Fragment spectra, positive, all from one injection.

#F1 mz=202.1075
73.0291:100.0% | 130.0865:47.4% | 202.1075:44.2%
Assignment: The ion is C9H16NO4+. Retention time: 738 s.

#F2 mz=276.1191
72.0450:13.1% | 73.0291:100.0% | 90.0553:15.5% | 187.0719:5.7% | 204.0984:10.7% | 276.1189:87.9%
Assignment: The ion is C10H18N3O6+. Retention time: 739 s.

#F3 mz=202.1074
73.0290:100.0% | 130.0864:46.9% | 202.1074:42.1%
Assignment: The ion is C9H16NO4+. Class: Carboxylic acids and derivatives. Retention time: 743 s.

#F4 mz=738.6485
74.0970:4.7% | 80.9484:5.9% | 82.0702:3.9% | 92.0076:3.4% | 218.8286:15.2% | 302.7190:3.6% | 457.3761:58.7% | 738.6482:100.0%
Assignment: No confident match or formula. Retention time: 744 s.

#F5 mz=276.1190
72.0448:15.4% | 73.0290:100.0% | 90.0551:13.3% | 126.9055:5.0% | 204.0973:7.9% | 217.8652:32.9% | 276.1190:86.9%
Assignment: The ion is C10H18N3O6+. Retention time: 747 s.

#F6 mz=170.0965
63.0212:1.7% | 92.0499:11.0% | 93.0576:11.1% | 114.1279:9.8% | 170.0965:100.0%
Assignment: The ion is C12H12N+. Class: Benzene and substituted derivatives. Retention time: 749 s.

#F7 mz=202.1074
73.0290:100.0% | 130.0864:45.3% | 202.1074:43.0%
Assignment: The ion is C9H16NO4+. Class: Carboxylic acids and derivatives. Retention time: 749 s.

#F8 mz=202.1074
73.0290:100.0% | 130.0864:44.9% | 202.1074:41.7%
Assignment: The ion is C9H16NO4+. Retention time: 754 s.

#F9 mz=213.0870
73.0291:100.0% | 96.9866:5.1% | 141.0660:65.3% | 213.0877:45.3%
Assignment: Likely formula C9H12N2O4 ([M+H]+, ion C9H13N2O4+). Retention time: 755 s.

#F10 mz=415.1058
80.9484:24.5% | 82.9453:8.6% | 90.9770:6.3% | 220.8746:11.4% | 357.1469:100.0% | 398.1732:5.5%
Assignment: Unknown. Retention time: 757 s.

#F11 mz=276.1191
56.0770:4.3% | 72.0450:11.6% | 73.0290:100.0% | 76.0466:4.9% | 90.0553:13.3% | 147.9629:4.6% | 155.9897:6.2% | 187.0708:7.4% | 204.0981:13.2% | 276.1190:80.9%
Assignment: The ion is C10H18N3O6+. Retention time: 758 s.

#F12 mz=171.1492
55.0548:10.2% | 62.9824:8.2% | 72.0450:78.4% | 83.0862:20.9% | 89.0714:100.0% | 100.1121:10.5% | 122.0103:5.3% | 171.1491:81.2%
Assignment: Likely formula C9H18N2O ([M+H]+, ion C9H19N2O+). Retention time: 759 s.
Candidates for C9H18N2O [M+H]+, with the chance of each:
- 0.19 3-Cyclohexyl-1,1-dimethylurea, CN(C)C(=O)NC1CCCCC1
- 0.81 none of these

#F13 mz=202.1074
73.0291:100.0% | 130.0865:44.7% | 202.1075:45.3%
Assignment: The ion is C9H16NO4+. Class: Carboxylic acids and derivatives. Retention time: 760 s.

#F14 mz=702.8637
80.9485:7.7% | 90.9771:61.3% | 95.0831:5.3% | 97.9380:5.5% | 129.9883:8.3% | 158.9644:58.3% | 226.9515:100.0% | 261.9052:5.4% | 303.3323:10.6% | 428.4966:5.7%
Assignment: No confident match or formula. Retention time: 763 s.

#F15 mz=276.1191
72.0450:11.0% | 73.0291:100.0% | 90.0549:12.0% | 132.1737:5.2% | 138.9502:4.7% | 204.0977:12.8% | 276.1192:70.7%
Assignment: The ion is C10H18N3O6+. Retention time: 764 s.

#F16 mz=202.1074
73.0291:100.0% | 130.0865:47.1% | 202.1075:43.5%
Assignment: The ion is C9H16NO4+. Class: Carboxylic acids and derivatives. Retention time: 765 s.

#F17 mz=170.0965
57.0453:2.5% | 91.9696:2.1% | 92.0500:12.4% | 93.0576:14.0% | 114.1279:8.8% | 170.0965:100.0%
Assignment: The ion is C12H12N+. Class: Benzene and substituted derivatives. Retention time: 765 s.

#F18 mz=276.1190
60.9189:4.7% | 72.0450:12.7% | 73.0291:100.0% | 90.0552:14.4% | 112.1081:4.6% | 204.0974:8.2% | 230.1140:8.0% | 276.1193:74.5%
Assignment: The ion is C10H18N3O6+. Retention time: 770 s.

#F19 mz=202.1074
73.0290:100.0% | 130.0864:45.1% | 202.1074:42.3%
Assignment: The ion is C9H16NO4+. Class: Carboxylic acids and derivatives. Retention time: 770 s.

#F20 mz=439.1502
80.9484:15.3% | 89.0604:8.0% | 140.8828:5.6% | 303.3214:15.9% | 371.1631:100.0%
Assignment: Unassigned. Retention time: 775 s.

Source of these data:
Source given for the study: environmental samples
Mass spectrometer: Q Exactive
Method: LC-MS/MS positive mode, Q Exactive
Setting: shipboard incubation experiment
Material: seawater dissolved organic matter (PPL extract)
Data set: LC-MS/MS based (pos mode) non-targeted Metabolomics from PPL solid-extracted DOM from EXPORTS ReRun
Keywords: dom, EXPORTS, Marine Metabolomics
